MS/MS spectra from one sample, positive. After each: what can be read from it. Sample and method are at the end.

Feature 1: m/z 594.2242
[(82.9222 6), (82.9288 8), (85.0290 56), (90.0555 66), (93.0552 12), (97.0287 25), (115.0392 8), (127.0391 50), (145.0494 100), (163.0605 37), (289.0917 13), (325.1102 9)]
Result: The ion is C21H40NO18+. Retention 1.9 min.
Peaks:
- m/z 289.0917 C12H17O8+
- m/z 163.0605 C6H11O5+
- m/z 145.0494 C6H9O4+
- m/z 127.0391 C6H7O3+
- m/z 115.0392 C5H7O3+
- m/z 97.0287 C5H5O2+
- m/z 93.0552 C3H9O3+
- m/z 85.0290 C4H5O2+

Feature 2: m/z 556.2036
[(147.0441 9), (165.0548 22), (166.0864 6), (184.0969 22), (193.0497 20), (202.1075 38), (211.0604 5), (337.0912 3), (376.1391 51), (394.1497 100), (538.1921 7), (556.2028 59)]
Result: Ion formula probably C25H34NO13+. Retention 1.9 min.
Peaks:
- m/z 556.2028 precursor
- m/z 538.1921 C25H32NO12+ loss of H2O
- m/z 394.1497 C19H24NO8+
- m/z 376.1391 C19H22NO7+
- m/z 211.0604 C10H11O5+
- m/z 202.1075 C9H16NO4+
- m/z 193.0497 C10H9O4+
- m/z 184.0969 C9H14NO3+
- m/z 166.0864 C9H12NO2+
- m/z 165.0548 C9H9O3+
- m/z 147.0441 C9H7O2+

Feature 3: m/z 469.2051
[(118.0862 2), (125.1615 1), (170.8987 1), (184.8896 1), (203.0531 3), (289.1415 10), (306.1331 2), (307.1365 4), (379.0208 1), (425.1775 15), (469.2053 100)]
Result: C21H34NaO10+; most likely C21H34O10 as [M+Na]+. No structure assigned. Retention 1.9 min.
Peaks:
- m/z 469.2053 precursor
- m/z 425.1775 C19H30NaO9+ loss of C2H4O
- m/z 307.1365 C11H24NaO8+
- m/z 289.1415 C15H22NaO4+
- m/z 203.0531 C6H12NaO6+

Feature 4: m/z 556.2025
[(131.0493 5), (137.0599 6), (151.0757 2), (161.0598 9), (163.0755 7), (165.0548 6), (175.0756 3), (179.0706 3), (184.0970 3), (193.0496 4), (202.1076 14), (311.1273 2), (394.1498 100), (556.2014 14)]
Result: The ion is C25H34NO13+. Retention 3.8 min.
Peaks:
- m/z 556.2014 precursor
- m/z 394.1498 C19H24NO8+
- m/z 202.1076 C9H16NO4+
- m/z 193.0496 C10H9O4+
- m/z 165.0548 C9H9O3+
- m/z 163.0755 C10H11O2+
- m/z 161.0598 C10H9O2+
- m/z 137.0599 C8H9O2+
- m/z 131.0493 C9H7O+

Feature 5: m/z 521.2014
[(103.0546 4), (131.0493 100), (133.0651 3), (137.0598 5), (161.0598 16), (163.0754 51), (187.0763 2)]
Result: The ion is C26H33O11+. Retention 3.8 min.
Peaks:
- m/z 163.0754 C10H11O2+
- m/z 161.0598 C10H9O2+
- m/z 137.0598 C8H9O2+
- m/z 131.0493 C9H7O+
- m/z 103.0546 C8H7+

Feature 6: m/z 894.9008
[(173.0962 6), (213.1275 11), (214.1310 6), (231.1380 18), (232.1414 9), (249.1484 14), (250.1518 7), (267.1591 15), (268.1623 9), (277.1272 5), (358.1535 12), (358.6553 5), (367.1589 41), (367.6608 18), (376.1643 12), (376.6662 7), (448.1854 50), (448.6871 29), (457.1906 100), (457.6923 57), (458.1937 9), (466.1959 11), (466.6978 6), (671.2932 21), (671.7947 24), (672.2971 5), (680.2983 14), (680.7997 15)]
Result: Unknown. Retention 3.8 min.

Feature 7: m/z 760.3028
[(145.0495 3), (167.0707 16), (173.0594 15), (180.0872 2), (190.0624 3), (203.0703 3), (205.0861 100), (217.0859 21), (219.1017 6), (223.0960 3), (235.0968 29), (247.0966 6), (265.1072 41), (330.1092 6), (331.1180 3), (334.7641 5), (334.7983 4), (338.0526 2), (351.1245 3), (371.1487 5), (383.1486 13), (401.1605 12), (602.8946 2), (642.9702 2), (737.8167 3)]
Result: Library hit: Eleutheroside E; C34H46O18; [M+NH4]+; COc1cc(C2OCC3C(c4cc(OC)c(OC5OC(CO)C(O)C(O)C5O)c(OC)c4)OCC23)cc(OC)c1OC1OC(CO)C(O)C(O)C1O. Isomers are not excluded. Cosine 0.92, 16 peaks. Retention 4.0 min.
Peaks:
- m/z 401.1605 C22H25O7+
- m/z 383.1486 C22H23O6+
- m/z 371.1487 C21H23O6+
- m/z 351.1245 C21H19O5+
- m/z 331.1180 C18H19O6+
- m/z 265.1072 C14H17O5+
- m/z 247.0966 C14H15O4+
- m/z 235.0968 C13H15O4+
- m/z 219.1017 C13H15O3+
- m/z 217.0859 C13H13O3+
- m/z 205.0861 C12H13O3+
- m/z 203.0703 C12H11O3+
- m/z 173.0594 C11H9O2+
- m/z 167.0707 C9H11O3+

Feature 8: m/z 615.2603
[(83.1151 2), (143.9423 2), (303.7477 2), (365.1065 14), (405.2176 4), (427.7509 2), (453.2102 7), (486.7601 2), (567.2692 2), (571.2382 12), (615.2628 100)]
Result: No annotation. Retention 4.0 min.

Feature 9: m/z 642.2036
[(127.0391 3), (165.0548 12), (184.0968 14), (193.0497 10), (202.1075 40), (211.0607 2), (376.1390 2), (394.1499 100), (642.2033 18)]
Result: Ion formula probably C28H36NO16+. Retention 4.0 min.
Peaks:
- m/z 642.2033 precursor
- m/z 394.1499 C19H24NO8+
- m/z 202.1075 C9H16NO4+
- m/z 193.0497 C10H9O4+
- m/z 184.0968 C9H14NO3+
- m/z 165.0548 C9H9O3+

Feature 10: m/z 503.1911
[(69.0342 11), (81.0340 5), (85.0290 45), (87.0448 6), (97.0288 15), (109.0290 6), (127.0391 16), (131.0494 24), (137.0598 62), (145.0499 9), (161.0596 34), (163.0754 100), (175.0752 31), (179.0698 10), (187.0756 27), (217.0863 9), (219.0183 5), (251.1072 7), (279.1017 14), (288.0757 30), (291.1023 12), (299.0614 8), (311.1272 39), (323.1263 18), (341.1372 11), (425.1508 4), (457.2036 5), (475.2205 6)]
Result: The ion is C26H31O10+. Retention 4.1 min.
Peaks:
- m/z 341.1372 C20H21O5+
- m/z 311.1272 C19H19O4+
- m/z 291.1023 C19H15O3+
- m/z 279.1017 C18H15O3+
- m/z 251.1072 C17H15O2+
- m/z 217.0863 C13H13O3+
- m/z 187.0756 C12H11O2+
- m/z 179.0698 C10H11O3+
- m/z 175.0752 C11H11O2+
- m/z 163.0754 C10H11O2+
- m/z 161.0596 C10H9O2+
- m/z 145.0499 C6H9O4+
- m/z 137.0598 C8H9O2+
- m/z 131.0494 C9H7O+
- m/z 127.0391 C6H7O3+
- m/z 109.0290 C6H5O2+
- m/z 97.0288 C5H5O2+
- m/z 87.0448 C4H7O2+
- m/z 85.0290 C4H5O2+
- m/z 81.0340 C5H5O+
- m/z 69.0342 C4H5O+

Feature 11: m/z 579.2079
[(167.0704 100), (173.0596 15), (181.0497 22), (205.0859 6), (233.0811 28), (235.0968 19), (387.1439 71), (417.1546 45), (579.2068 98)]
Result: The ion is C28H35O13+. Likely class: Lignan glycosides. Retention 4.1 min.
Peaks:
- m/z 579.2068 precursor
- m/z 417.1546 C22H25O8+
- m/z 387.1439 C21H23O7+
- m/z 235.0968 C13H15O4+
- m/z 233.0811 C13H13O4+
- m/z 205.0859 C12H13O3+
- m/z 181.0497 C9H9O4+
- m/z 173.0596 C11H9O2+
- m/z 167.0704 C9H11O3+

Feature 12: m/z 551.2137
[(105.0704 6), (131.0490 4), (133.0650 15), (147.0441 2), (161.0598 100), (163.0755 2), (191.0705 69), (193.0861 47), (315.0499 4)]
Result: Level 3: related to the [M+H-H2O]+ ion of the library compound, COc1ccc(C(OC2OC(CO)C(O)C(O)C2O)C(CO)Oc2ccc(C=CCO)cc2OC)cc1O, with +CH2O (+30.0106 Da). That gives C27H35O12+. The scaffold is a hypothesis. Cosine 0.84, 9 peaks. Retention 4.1 min.
Peaks:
- m/z 193.0861 C11H13O3+
- m/z 191.0705 C11H11O3+
- m/z 163.0755 C10H11O2+
- m/z 161.0598 C10H9O2+
- m/z 147.0441 C9H7O2+
- m/z 133.0650 C9H9O+
- m/z 131.0490 C9H7O+
- m/z 105.0704 C8H9+

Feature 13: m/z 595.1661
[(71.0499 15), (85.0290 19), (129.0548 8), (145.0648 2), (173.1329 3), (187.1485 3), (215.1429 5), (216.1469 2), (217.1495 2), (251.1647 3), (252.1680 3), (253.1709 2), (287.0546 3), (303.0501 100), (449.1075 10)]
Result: C27H30O15, seen as [M+H]+. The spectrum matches Quercetin-3,7-O-alpha-L-dirhamnopyranoside, CC1OC(Oc2cc(O)c3c(=O)c(OC4OC(C)C(O)C(O)C4O)c(-c4ccc(O)c(O)c4)oc3c2)C(O)C(O)C1O (MSI level 2). Stereochemistry is not determined. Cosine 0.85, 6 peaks. Retention 4.2 min.
Peaks:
- m/z 449.1075 C21H21O11+
- m/z 303.0501 C15H11O7+
- m/z 287.0546 C15H11O6+
- m/z 129.0548 C6H9O3+
- m/z 85.0290 C4H5O2+
- m/z 71.0499 C4H7O+

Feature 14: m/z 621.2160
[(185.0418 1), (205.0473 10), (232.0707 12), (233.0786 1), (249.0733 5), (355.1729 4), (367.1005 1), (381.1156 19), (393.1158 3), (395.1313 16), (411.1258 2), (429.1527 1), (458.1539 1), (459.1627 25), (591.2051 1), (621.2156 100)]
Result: C28H38NaO14+; most likely C28H38O14 as [M+Na]+. No structure assigned. Likely class: Lignan glycosides. Retention 4.3 min.
Peaks:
- m/z 621.2156 precursor
- m/z 591.2051 C27H36NaO13+ loss of CH2O
- m/z 459.1627 C22H28NaO9+
- m/z 411.1258 C17H24NaO10+
- m/z 395.1313 C17H24NaO9+
- m/z 393.1158 C17H22NaO9+
- m/z 381.1156 C16H22NaO9+
- m/z 367.1005 C15H20NaO9+
- m/z 355.1729 C16H28NaO7+
- m/z 249.0733 C11H14NaO5+
- m/z 232.0707 C11H13NaO4+•
- m/z 205.0473 C9H10NaO4+
Structure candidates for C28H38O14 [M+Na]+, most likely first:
- COc1cc(C=CCO)cc(OC)c1OC(CO)C(O)c1cc(OC)c(OC2OC(CO)C(O)C(O)C2O)c(OC)c1: 44%
- COc1cc(C(O)C(COC2OC(CO)C(O)C(O)C2O)Oc2c(OC)cc(CC=CO)cc2OC)cc(OC)c1O: 4%
- COc1cc(OC(CO)C(O)c2cc(OC)c(OC3OC(CO)C(O)C(O)C3O)c(OC)c2)c(OC)cc1C=CCO: 4%
- something else: 48%

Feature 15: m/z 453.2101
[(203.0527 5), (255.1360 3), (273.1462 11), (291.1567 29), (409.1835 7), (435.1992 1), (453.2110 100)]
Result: The ion is C21H34NaO9+. May be an in-source fragment. Retention 4.3 min.
Peaks:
- m/z 453.2110 precursor
- m/z 409.1835 C19H30NaO8+ loss of C2H4O
- m/z 291.1567 C15H24NaO4+
- m/z 273.1462 C15H22NaO3+
- m/z 255.1360 C15H20NaO2+
- m/z 203.0527 C6H12NaO6+

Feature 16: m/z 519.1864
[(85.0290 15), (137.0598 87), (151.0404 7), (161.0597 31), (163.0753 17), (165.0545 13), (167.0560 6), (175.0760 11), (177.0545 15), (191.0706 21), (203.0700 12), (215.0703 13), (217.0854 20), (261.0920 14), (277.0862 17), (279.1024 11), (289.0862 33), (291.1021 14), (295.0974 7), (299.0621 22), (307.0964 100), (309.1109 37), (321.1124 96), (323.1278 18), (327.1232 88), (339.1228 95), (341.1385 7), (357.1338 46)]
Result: The ion is C26H31O11+. Retention 4.3 min.
Peaks:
- m/z 357.1338 C20H21O6+
- m/z 341.1385 C20H21O5+
- m/z 339.1228 C20H19O5+
- m/z 327.1232 C19H19O5+
- m/z 323.1278 C20H19O4+
- m/z 321.1124 C20H17O4+
- m/z 309.1109 C19H17O4+
- m/z 307.0964 C19H15O4+
- m/z 299.0621 C9H15O11+
- m/z 295.0974 C18H15O4+
- m/z 291.1021 C19H15O3+
- m/z 279.1024 C18H15O3+
- m/z 277.0862 C18H13O3+
- m/z 261.0920 C18H13O2+
- m/z 217.0854 C13H13O3+
- m/z 215.0703 C13H11O3+
- m/z 203.0700 C12H11O3+
- m/z 191.0706 C11H11O3+
- m/z 177.0545 C10H9O3+
- m/z 175.0760 C11H11O2+
- m/z 167.0560 C5H11O6+
- m/z 165.0545 C9H9O3+
- m/z 163.0753 C10H11O2+
- m/z 161.0597 C10H9O2+
- m/z 137.0598 C8H9O2+
- m/z 85.0290 C4H5O2+

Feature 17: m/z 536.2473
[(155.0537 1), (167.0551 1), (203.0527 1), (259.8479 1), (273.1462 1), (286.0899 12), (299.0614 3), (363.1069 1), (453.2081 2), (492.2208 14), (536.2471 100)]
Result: No confident match or formula. Retention 4.3 min.

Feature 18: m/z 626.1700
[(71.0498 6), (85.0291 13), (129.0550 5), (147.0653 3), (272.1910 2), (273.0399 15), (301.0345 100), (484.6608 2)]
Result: C27H32NO16+; most likely C27H28O16 as [M+NH4]+. No structure assigned. Retention 4.4 min.
Peaks:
- m/z 301.0345 C15H9O7+
- m/z 273.0399 C14H9O6+
- m/z 129.0550 C6H9O3+
- m/z 85.0291 C4H5O2+
- m/z 71.0498 C4H7O+

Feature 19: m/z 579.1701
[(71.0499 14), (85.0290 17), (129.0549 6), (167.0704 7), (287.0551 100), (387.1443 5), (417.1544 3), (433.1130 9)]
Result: [M+H]+, C27H30O14, CC1OC(Oc2cc(O)c3c(=O)c(OC4OC(C)C(O)C(O)C4O)c(-c4ccc(O)cc4)oc3c2)C(O)C(O)C1O, Kaempferitrin [level 2] No standard was run, so an isomer is possible. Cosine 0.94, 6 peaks. Retention 4.4 min.
Peaks:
- m/z 433.1130 C21H21O10+
- m/z 287.0551 C15H11O6+
- m/z 129.0549 C6H9O3+
- m/z 85.0290 C4H5O2+
- m/z 71.0499 C4H7O+

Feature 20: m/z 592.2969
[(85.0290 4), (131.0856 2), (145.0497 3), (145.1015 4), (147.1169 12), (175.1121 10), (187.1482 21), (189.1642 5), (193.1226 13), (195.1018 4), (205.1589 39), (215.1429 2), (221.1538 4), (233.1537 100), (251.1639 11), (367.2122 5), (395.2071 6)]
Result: C27H46NO13+; most likely C27H42O13 as [M+NH4]+. No structure assigned. Retention 4.4 min.
Peaks:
- m/z 395.2071 C21H31O7+
- m/z 367.2122 C20H31O6+
- m/z 251.1639 C15H23O3+
- m/z 233.1537 C15H21O2+
- m/z 221.1538 C14H21O2+
- m/z 205.1589 C14H21O+
- m/z 193.1226 C12H17O2+
- m/z 189.1642 C14H21+
- m/z 187.1482 C14H19+
- m/z 175.1121 C12H15O+
- m/z 147.1169 C11H15+

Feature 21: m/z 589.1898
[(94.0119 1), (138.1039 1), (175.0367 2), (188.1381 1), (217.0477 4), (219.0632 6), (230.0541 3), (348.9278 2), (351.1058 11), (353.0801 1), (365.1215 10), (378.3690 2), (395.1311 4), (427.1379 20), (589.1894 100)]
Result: C27H34NaO13+; most likely C27H34O13 as [M+Na]+. No structure assigned. Retention 4.5 min.
Peaks:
- m/z 589.1894 precursor
- m/z 427.1379 C21H24NaO8+
- m/z 395.1311 C17H24NaO9+
- m/z 365.1215 C16H22NaO8+
- m/z 351.1058 C15H20NaO8+
- m/z 230.0541 C11H11NaO4+•
- m/z 219.0632 C10H12NaO4+
- m/z 217.0477 C10H10NaO4+
- m/z 175.0367 C8H8NaO3+

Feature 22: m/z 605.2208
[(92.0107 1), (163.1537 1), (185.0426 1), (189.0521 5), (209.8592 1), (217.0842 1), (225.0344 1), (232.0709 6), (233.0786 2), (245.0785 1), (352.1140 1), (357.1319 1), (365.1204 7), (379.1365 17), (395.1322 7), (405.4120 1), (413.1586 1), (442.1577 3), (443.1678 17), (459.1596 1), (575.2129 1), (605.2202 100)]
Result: C28H38NaO13+; most likely C28H38O13 as [M+Na]+. No structure assigned. Retention 4.6 min.
Peaks:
- m/z 605.2202 precursor
- m/z 575.2129 C27H36NaO12+ loss of CH2O
- m/z 443.1678 C22H28NaO8+
- m/z 379.1365 C17H24NaO8+
- m/z 365.1204 C16H22NaO8+
- m/z 245.0785 C12H14NaO4+
- m/z 233.0786 C11H14NaO4+
- m/z 232.0709 C11H13NaO4+•
- m/z 217.0842 C11H14NaO3+
- m/z 189.0521 C9H10NaO3+
- m/z 185.0426 C6H10NaO5+
Structure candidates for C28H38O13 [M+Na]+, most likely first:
- COc1cc(C=CCO)cc(OC)c1OC(CO)Cc1cc(OC)c(OC2OC(CO)C(O)C(O)C2O)c(OC)c1 (in silico): 16%
- COc1cc(C=CCO)cc(OC)c1OC(C)C(O)c1cc(OC)c(OC2OC(CO)C(O)C(O)C2O)c(OC)c1: 7%
- something else: 77%

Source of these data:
Sample origin: Arnoglossum plantagineum
Mass spectrometer: Orbitrap Fusion
Setting: botanical garden, adult live plants
Material: flower
Data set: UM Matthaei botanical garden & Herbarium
Keywords: Plant peptides
